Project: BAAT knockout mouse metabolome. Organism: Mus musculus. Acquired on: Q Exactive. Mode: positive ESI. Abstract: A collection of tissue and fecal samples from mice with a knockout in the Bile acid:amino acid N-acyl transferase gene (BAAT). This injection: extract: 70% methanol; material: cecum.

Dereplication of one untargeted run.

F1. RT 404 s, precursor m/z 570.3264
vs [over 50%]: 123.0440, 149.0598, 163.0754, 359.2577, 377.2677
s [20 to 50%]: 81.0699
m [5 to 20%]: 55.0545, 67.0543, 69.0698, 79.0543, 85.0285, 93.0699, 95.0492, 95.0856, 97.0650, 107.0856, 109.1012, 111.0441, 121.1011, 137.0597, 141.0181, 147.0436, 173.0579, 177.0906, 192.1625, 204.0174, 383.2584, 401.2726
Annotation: Likely formula C29H44O10 ([M+NH4]+, ion C29H48NO10+).
Peak formulas, by exact mass: 377.2677 C23H37O4+ | 359.2577 C23H35O3+ | 177.0906 C11H13O2+ | 163.0754 C10H11O2+ | 149.0598 C9H9O2+ | 147.0436 C9H7O2+ | 141.0181 C6H5O4+ | 137.0597 C8H9O2+ | 123.0440 C7H7O2+ | 121.1011 C9H13+ | 111.0441 C6H7O2+ | 109.1012 C8H13+ | 107.0856 C8H11+ | 97.0650 C6H9O+ | 95.0856 C7H11+ | 95.0492 C6H7O+ | 93.0699 C7H9+ | 85.0285 C4H5O2+ | 81.0699 C6H9+ | 79.0543 C6H7+ | 69.0698 C5H9+ | 67.0543 C5H7+ | 55.0545 C4H7+

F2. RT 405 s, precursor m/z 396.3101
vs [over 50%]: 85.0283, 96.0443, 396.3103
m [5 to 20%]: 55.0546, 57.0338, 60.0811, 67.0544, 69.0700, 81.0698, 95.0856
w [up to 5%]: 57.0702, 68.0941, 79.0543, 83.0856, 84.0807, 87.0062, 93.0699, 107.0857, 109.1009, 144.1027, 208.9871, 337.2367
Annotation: [M+H]+ of CAR 16:2, C23H41NO4 (rule-based lipid annotation).
Peak formulas, by exact mass: 396.3103 C23H42NO4+ (precursor) | 337.2367 C20H33O4+ | 96.0443 C5H6NO+ | 95.0856 C7H11+ | 85.0283 C4H5O2+ | 83.0856 C6H11+ | 81.0698 C6H9+ | 69.0700 C5H9+ | 67.0544 C5H7+ | 60.0811 C3H10N+ | 57.0338 C3H5O+ | 55.0546 C4H7+

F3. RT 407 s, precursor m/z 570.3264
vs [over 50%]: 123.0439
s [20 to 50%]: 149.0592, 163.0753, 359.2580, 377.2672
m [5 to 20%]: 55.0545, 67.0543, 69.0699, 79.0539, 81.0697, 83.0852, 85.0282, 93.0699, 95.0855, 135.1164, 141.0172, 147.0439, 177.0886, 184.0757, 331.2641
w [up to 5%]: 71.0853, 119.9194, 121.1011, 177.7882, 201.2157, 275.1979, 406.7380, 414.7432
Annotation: Likely formula C29H44O10 ([M+NH4]+, ion C29H48NO10+).
Peak formulas, by exact mass: 377.2672 C23H37O4+ | 359.2580 C23H35O3+ | 331.2641 C22H35O2+ | 184.0757 C12H10NO+ | 163.0753 C10H11O2+ | 149.0592 C9H9O2+ | 147.0439 C9H7O2+ | 141.0172 C6H5O4+ | 135.1164 C10H15+ | 123.0439 C7H7O2+ | 121.1011 C9H13+ | 95.0855 C7H11+ | 93.0699 C7H9+ | 85.0282 C4H5O2+ | 83.0852 C6H11+ | 81.0697 C6H9+ | 79.0539 C6H7+ | 71.0853 C5H11+ | 69.0699 C5H9+ | 67.0543 C5H7+ | 55.0545 C4H7+

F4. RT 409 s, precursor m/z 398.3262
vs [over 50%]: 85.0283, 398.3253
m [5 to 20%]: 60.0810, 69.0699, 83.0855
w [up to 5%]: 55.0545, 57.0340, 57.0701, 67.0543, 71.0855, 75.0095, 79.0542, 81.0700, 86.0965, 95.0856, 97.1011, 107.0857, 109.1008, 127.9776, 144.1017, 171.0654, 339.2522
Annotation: Level 3: CAR 16:1 | C23H43NO4 | [M+H]+.
Peak formulas, by exact mass: 398.3253 C23H44NO4+ (precursor) | 339.2522 C20H35O4+ | 85.0283 C4H5O2+ | 83.0855 C6H11+ | 81.0700 C6H9+ | 69.0699 C5H9+ | 60.0810 C3H10N+ | 55.0545 C4H7+

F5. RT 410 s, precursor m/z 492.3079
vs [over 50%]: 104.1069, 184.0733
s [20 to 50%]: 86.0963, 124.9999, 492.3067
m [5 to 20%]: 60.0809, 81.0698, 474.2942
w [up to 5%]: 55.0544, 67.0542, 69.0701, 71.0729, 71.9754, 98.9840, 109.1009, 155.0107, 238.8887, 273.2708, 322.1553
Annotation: Fragments are those of a lysophosphatidylcholine. Mass fits LPC 16:2, C24H46NO7P, as [M+H]+.
Peak formulas, by exact mass: 492.3067 C24H47NO7P+ (precursor) | 184.0733 C5H15NO4P+ | 124.9999 C2H6O4P+ | 104.1069 C5H14NO+ | 98.9840 H4O4P+ | 86.0963 C5H12N+ | 81.0698 C6H9+ | 69.0701 C5H9+ | 67.0542 C5H7+ | 60.0809 C3H10N+
